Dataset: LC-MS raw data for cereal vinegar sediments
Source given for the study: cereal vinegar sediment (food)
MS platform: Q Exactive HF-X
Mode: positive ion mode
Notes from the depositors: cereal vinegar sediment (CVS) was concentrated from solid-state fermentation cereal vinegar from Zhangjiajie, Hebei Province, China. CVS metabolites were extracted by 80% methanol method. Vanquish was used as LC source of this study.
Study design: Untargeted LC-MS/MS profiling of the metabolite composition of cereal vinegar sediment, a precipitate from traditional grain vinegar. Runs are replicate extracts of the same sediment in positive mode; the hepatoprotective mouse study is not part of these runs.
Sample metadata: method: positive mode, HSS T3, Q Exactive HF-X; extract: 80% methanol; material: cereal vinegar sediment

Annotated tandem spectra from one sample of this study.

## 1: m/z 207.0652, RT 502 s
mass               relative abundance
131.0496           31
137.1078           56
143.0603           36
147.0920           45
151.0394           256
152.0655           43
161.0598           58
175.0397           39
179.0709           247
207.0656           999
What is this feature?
Composition C11H11O4+; not identified further.
Possible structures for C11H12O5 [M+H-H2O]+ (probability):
4-(4-hydroxy-3-methoxyphenyl)-4-oxobutanoic acid, COc1cc(C(=O)CCC(=O)O)ccc1O 0.14
none of these 0.86
Peaks:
131.0496 = C9H7O+ loss of C2H4O3
151.0394 = C8H7O3+ loss of C3H4O
161.0598 = C10H9O2+ loss of CH2O2
175.0397 = C10H7O3+ loss of CH4O
179.0709 = C10H11O3+ loss of CO
207.0656 = C11H11O4+ precursor

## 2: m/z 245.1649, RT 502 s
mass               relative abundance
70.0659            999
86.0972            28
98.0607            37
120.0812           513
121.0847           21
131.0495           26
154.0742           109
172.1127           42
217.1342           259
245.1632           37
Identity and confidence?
Composition C15H21N2O+; not identified further.
Peaks:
70.0659 = C4H8N+
120.0812 = C8H10N+
172.1127 = C12H14N+ loss of C3H7NO
217.1342 = C13H17N2O+ loss of C2H4
245.1632 = C15H21N2O+ precursor

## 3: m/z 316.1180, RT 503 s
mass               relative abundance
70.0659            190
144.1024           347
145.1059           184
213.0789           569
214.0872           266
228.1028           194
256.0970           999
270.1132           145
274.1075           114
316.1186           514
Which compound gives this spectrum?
Composition C17H18NO5+; not identified further.
Peaks:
70.0659 = C4H8N+
213.0789 = C13H11NO2+•
214.0872 = C13H12NO2+
228.1028 = C14H14NO2+ loss of C3H4O3
256.0970 = C15H14NO3+ loss of C2H4O2
270.1132 = C16H16NO3+ loss of CH2O2
274.1075 = C15H16NO4+ loss of C2H2O
316.1186 = C17H18NO5+ precursor

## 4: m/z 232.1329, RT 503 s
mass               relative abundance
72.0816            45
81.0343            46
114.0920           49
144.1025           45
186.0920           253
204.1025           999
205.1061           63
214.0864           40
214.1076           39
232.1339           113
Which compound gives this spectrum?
Composition C14H18NO2+; not identified further.
Peaks:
72.0816 = C4H10N+
81.0343 = C5H5O+
114.0920 = C6H12NO+
144.1025 = C7H14NO2+ loss of C7H4
186.0920 = C12H12NO+ loss of C2H6O
204.1025 = C12H14NO2+ loss of C2H4
232.1339 = C14H18NO2+ precursor

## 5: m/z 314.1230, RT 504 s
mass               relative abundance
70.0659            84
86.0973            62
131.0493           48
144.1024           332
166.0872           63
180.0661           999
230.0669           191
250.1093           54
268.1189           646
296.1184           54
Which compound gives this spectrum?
Ion C14H20NO7+, likely [M+H]+ of C14H19NO7; structure open. Likely class: Carboxylic acids and derivatives.
Peaks:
70.0659 = C4H8N+
86.0973 = C5H12N+
131.0493 = C9H7O+
144.1024 = C7H14NO2+
166.0872 = C9H12NO2+
180.0661 = C9H10NO3+
230.0669 = C9H12NO6+ loss of C5H8O
250.1093 = C13H16NO4+ loss of CH2O2 + H2O
268.1189 = C13H18NO5+ loss of CH2O2

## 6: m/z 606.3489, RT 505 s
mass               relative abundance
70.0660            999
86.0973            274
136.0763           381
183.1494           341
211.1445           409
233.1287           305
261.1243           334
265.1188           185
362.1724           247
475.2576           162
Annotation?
Ion C30H48N5O8+, likely [M+H]+ of C30H47N5O8; structure open. Likely class: Polypeptides.
Peaks:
70.0660 = C4H8N+
86.0973 = C5H12N+
136.0763 = C8H10NO+
183.1494 = C10H19N2O+
211.1445 = C11H19N2O2+
233.1287 = C13H17N2O2+
261.1243 = C14H17N2O3+
265.1188 = C13H17N2O4+
362.1724 = C18H24N3O5+
475.2576 = C24H35N4O6+

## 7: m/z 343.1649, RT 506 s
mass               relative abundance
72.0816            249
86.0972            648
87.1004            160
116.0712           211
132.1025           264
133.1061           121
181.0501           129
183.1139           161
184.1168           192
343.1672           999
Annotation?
Ion formula probably C19H23N2O4+.
Peaks:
72.0816 = C4H10N+
86.0972 = C5H12N+
116.0712 = C5H10NO2+
132.1025 = C6H14NO2+
181.0501 = C9H9O4+
183.1139 = C9H15N2O2+
343.1672 = C19H23N2O4+ precursor

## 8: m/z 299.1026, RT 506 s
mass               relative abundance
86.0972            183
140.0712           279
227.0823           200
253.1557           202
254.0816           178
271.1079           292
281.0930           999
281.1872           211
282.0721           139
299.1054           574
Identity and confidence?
Ion C16H15N2O4+, likely [M+H]+ of C16H14N2O4; structure open.
Peaks:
140.0712 = C7H10NO2+
227.0823 = C13H11N2O2+ loss of C3H4O2
254.0816 = C15H12NO3+ loss of CH3NO
271.1079 = C15H15N2O3+ loss of CO
281.0930 = C16H13N2O3+ loss of H2O
299.1054 = C16H15N2O4+ precursor

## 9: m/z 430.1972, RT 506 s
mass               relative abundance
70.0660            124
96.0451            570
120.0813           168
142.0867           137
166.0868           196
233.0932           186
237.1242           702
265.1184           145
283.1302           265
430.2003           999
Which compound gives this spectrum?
Ion formula probably C22H28N3O6+.
Peaks:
70.0660 = C4H8N+
96.0451 = C5H6NO+
120.0813 = C8H10N+
142.0867 = C7H12NO2+
166.0868 = C9H12NO2+
233.0932 = C12H13N2O3+
237.1242 = C12H17N2O3+
265.1184 = C13H17N2O4+
283.1302 = C13H19N2O5+
430.2003 = C22H28N3O6+ precursor

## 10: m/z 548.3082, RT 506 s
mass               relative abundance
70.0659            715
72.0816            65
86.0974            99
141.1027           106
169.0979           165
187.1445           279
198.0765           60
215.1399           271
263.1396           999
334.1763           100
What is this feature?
Ion C27H42N5O7+, likely [M+H]+ of C27H41N5O7; structure open. Likely class: Polypeptides.
Possible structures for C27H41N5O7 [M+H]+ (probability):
CCC(C)C(NC(=O)C(N)C(C)O)C(=O)NC(C)C(=O)N1CCCC1C(=O)NC(Cc1ccccc1)C(=O)O (in silico) 0.05
CC(C)CC(NC(=O)C(N)C(C)O)C(=O)NC(C)C(=O)N1CCCC1C(=O)NC(Cc1ccccc1)C(=O)O (in silico) 0.05
none of these 0.90
Peaks:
70.0659 = C4H8N+
72.0816 = C4H10N+
86.0974 = C5H12N+
141.1027 = C7H13N2O+
169.0979 = C8H13N2O2+
187.1445 = C9H19N2O2+
198.0765 = C9H12NO4+
215.1399 = C10H19N2O3+
263.1396 = C14H19N2O3+
334.1763 = C17H24N3O4+

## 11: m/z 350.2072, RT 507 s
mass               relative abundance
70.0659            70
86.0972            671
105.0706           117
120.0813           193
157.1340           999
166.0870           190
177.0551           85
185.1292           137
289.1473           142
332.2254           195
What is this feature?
Ion C18H28N3O4+, likely [M+H]+ of C18H27N3O4; structure open.
Peaks:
70.0659 = C4H8N+
86.0972 = C5H12N+
105.0706 = C8H9+
120.0813 = C8H10N+
157.1340 = C8H17N2O+
166.0870 = C9H12NO2+
177.0551 = C10H9O3+
185.1292 = C9H17N2O2+

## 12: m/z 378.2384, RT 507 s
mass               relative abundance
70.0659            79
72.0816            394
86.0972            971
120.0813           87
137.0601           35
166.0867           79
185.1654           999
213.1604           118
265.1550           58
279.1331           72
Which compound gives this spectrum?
Ion C20H32N3O4+, likely [M+H]+ of C20H31N3O4; structure open. Likely class: Polypeptides.
Possible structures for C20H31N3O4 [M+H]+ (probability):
Ile-Val-Phe, CCC(C)C(N)C(=O)NC(C(=O)NC(Cc1ccccc1)C(=O)O)C(C)C 0.44
Leu-Val-Phe, CC(C)CC(N)C(=O)NC(C(=O)NC(Cc1ccccc1)C(=O)O)C(C)C 0.04
Val-Ile-Phe, CCC(C)C(NC(=O)C(N)C(C)C)C(=O)NC(Cc1ccccc1)C(=O)O 0.03
none of these 0.49
Peaks:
70.0659 = C4H8N+
72.0816 = C4H10N+
86.0972 = C5H12N+
120.0813 = C8H10N+
166.0867 = C9H12NO2+
185.1654 = C10H21N2O+
213.1604 = C11H21N2O2+
265.1550 = C14H21N2O3+

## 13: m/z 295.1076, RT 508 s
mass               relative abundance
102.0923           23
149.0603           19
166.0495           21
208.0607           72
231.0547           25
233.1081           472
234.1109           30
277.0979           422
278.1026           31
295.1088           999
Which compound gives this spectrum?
Level 4: C17H14N2O3 | [M+H]+.
Peaks:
233.1081 = C16H13N2+ loss of CH2O3
277.0979 = C17H13N2O2+ loss of H2O
295.1088 = C17H15N2O3+ precursor

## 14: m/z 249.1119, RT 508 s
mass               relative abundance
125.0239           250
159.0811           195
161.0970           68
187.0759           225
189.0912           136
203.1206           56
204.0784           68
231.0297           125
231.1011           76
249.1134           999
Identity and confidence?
Ion C14H17O4+; neutral C14H16O4, RDBE 7; structure open.
Peaks:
125.0239 = C6H5O3+
159.0811 = C11H11O+ loss of C3H6O3
161.0970 = C11H13O+ loss of C3H4O3
187.0759 = C12H11O2+ loss of C2H6O2
189.0912 = C12H13O2+ loss of C2H4O2
204.0784 = C12H12O3+•
249.1134 = C14H17O4+ precursor

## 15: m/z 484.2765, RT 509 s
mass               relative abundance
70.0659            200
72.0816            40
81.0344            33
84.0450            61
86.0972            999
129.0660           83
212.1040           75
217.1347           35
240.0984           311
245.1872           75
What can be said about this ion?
Composition C22H38N5O7+; not identified further.
Peaks:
70.0659 = C4H8N+
72.0816 = C4H10N+
84.0450 = C4H6NO+
86.0972 = C5H12N+
129.0660 = C5H9N2O2+
212.1040 = C9H14N3O3+
240.0984 = C10H14N3O4+
245.1872 = C12H25N2O3+

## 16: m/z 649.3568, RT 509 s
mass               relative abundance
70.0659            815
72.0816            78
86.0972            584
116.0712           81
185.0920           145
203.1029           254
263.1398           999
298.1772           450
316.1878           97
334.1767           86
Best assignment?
Composition C31H49N6O9+; not identified further. Likely class: Polypeptides.
Peaks:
70.0659 = C4H8N+
72.0816 = C4H10N+
86.0972 = C5H12N+
116.0712 = C5H10NO2+
203.1029 = C8H15N2O4+
263.1398 = C14H19N2O3+
298.1772 = C14H24N3O4+
316.1878 = C14H26N3O5+
334.1767 = C17H24N3O4+

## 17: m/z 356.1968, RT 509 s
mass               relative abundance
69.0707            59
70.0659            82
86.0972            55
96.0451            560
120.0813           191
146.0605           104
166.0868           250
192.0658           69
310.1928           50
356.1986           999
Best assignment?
Ion C20H26N3O3+, likely [M+H]+ of C20H25N3O3; structure open. Likely class: Carboxylic acids and derivatives.
Peaks:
69.0707 = C5H9+
70.0659 = C4H8N+
86.0972 = C5H12N+
96.0451 = C5H6NO+
120.0813 = C8H10N+
146.0605 = C9H8NO+
166.0868 = C9H12NO2+
192.0658 = C10H10NO3+
310.1928 = C19H24N3O+ loss of CH2O2
356.1986 = C20H26N3O3+ precursor

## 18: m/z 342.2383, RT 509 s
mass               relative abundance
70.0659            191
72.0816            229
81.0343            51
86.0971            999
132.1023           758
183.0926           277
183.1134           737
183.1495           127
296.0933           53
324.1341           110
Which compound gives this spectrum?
Ion C17H32N3O4+, likely [M+H]+ of C17H31N3O4; structure open.
Peaks:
70.0659 = C4H8N+
72.0816 = C4H10N+
81.0343 = C5H5O+
86.0971 = C5H12N+
132.1023 = C6H14NO2+
183.0926 = C12H11N2+
183.1134 = C9H15N2O2+
183.1495 = C10H19N2O+

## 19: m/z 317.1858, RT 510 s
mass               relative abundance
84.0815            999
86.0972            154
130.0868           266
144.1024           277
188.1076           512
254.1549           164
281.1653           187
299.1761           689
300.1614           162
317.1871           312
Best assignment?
Ion C18H25N2O3+, likely [M+H]+ of C18H24N2O3; structure open.
Peaks:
84.0815 = C5H10N+
86.0972 = C5H12N+
130.0868 = C6H12NO2+
144.1024 = C7H14NO2+
188.1076 = C12H14NO+
254.1549 = C17H20NO+ loss of CH5NO2
281.1653 = C18H21N2O+ loss of 2 H2O
299.1761 = C18H23N2O2+ loss of H2O
300.1614 = C18H22NO3+ loss of NH3
317.1871 = C18H25N2O3+ precursor

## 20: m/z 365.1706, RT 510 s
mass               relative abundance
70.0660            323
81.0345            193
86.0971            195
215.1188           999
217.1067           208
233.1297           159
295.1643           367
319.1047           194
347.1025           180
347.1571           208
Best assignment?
Composition C18H25N2O6+; not identified further.
Peaks:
70.0660 = C4H8N+
81.0345 = C5H5O+
86.0971 = C5H12N+
215.1188 = C13H15N2O+
233.1297 = C13H17N2O2+

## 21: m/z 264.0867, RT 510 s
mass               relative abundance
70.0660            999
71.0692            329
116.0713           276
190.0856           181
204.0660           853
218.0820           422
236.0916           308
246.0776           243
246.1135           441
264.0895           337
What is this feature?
Composition C13H14NO5+; not identified further.
Peaks:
70.0660 = C4H8N+
116.0713 = C5H10NO2+
204.0660 = C11H10NO3+ loss of C2H4O2
218.0820 = C12H12NO3+ loss of CH2O2
246.0776 = C13H12NO4+ loss of H2O
264.0895 = C13H14NO5+ precursor

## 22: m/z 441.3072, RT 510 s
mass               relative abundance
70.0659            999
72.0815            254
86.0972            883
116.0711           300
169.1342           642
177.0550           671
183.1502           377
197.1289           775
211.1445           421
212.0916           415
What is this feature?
Ion C22H41N4O5+, likely [M+H]+ of C22H40N4O5; structure open.
Peaks:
70.0659 = C4H8N+
72.0815 = C4H10N+
86.0972 = C5H12N+
116.0711 = C5H10NO2+
169.1342 = C9H17N2O+
177.0550 = C10H9O3+
183.1502 = C10H19N2O+
197.1289 = C10H17N2O2+
211.1445 = C11H19N2O2+
212.0916 = C8H12N4O3+•

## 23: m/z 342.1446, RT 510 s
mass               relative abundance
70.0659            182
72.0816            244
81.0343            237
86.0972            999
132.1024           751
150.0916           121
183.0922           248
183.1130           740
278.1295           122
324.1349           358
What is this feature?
Ion formula probably C18H20N3O4+.
Peaks:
70.0659 = C4H8N+
72.0816 = C4H10N+
81.0343 = C5H5O+
86.0972 = C5H12N+
132.1024 = C6H14NO2+
150.0916 = C9H12NO+
183.0922 = C12H11N2+
183.1130 = C9H15N2O2+
278.1295 = C17H16N3O+ loss of CH2O2 + H2O
324.1349 = C18H18N3O3+ loss of H2O

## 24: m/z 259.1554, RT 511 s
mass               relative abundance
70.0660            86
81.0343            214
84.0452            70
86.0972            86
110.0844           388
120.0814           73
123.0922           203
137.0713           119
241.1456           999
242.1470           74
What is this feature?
Formula only (level 4): C14H18N4O, [M+H]+.
Peaks:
70.0660 = C4H8N+
81.0343 = C5H5O+
84.0452 = C4H6NO+
86.0972 = C5H12N+
120.0814 = C8H10N+
123.0922 = C7H11N2+
137.0713 = C7H9N2O+
241.1456 = C14H17N4+ loss of H2O

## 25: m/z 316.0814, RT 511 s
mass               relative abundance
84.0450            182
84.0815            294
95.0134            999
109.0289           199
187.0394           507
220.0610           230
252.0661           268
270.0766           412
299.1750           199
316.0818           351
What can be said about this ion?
Ion C16H14NO6+, likely [M+H]+ of C16H13NO6; structure open.
Peaks:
84.0450 = C4H6NO+
95.0134 = C5H3O2+
109.0289 = C6H5O2+
187.0394 = C11H7O3+
220.0610 = C11H10NO4+ loss of C5H4O2
252.0661 = C15H10NO3+ loss of CH2O2 + H2O
270.0766 = C15H12NO4+ loss of CH2O2
316.0818 = C16H14NO6+ precursor

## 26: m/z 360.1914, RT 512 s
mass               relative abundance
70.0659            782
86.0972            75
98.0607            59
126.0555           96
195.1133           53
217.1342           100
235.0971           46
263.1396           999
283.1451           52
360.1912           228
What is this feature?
Composition C19H26N3O4+; not identified further. Likely class: Polypeptides.
Peaks:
70.0659 = C4H8N+
86.0972 = C5H12N+
98.0607 = C5H8NO+
126.0555 = C6H8NO2+
195.1133 = C10H15N2O2+
217.1342 = C13H17N2O+
235.0971 = C13H15O4+
263.1396 = C14H19N2O3+ loss of C5H7NO
283.1451 = C17H19N2O2+ loss of C2H7NO2
360.1912 = C19H26N3O4+ precursor

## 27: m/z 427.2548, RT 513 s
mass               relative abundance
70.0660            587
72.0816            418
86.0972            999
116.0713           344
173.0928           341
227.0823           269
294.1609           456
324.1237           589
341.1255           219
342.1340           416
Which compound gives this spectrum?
Composition C20H35N4O6+; not identified further. Another ion of the same compound would help confirm this.
Peaks:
70.0660 = C4H8N+
72.0816 = C4H10N+
86.0972 = C5H12N+
116.0713 = C5H10NO2+
173.0928 = C7H13N2O3+
227.0823 = C13H11N2O2+
294.1609 = C18H20N3O+

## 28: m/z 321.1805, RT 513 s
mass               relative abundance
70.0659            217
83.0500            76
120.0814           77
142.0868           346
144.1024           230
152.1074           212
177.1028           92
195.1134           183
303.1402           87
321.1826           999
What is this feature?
Composition C17H25N2O4+; not identified further. Another ion of the same compound would help confirm this.
Peaks:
70.0659 = C4H8N+
83.0500 = C5H7O+
120.0814 = C8H10N+
142.0868 = C7H12NO2+
144.1024 = C7H14NO2+
152.1074 = C9H14NO+
177.1028 = C10H13N2O+
195.1134 = C10H15N2O2+
321.1826 = C17H25N2O4+ precursor

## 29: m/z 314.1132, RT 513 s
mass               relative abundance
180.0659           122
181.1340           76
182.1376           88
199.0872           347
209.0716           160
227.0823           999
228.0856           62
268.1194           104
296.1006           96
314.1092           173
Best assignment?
Ion C16H16N3O4+, likely [M+H]+ of C16H15N3O4; structure open.
Possible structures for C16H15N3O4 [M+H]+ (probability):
Cc1nc(C(=O)NC(CO)C(=O)O)cc2c1[nH]c1ccccc12 (in silico) 0.17
none of these 0.83
Peaks:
180.0659 = C9H10NO3+
199.0872 = C12H11N2O+
209.0716 = C13H9N2O+
227.0823 = C13H11N2O2+ loss of C3H5NO2

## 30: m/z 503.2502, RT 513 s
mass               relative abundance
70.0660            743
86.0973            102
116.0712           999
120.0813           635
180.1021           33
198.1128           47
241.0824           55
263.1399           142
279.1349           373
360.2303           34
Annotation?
Ion C25H35N4O7+, likely [M+H]+ of C25H34N4O7; structure open.
Peaks:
70.0660 = C4H8N+
86.0973 = C5H12N+
116.0712 = C5H10NO2+
120.0813 = C8H10N+
198.1128 = C10H16NO3+
241.0824 = C10H13N2O5+
263.1399 = C14H19N2O3+
279.1349 = C14H19N2O4+
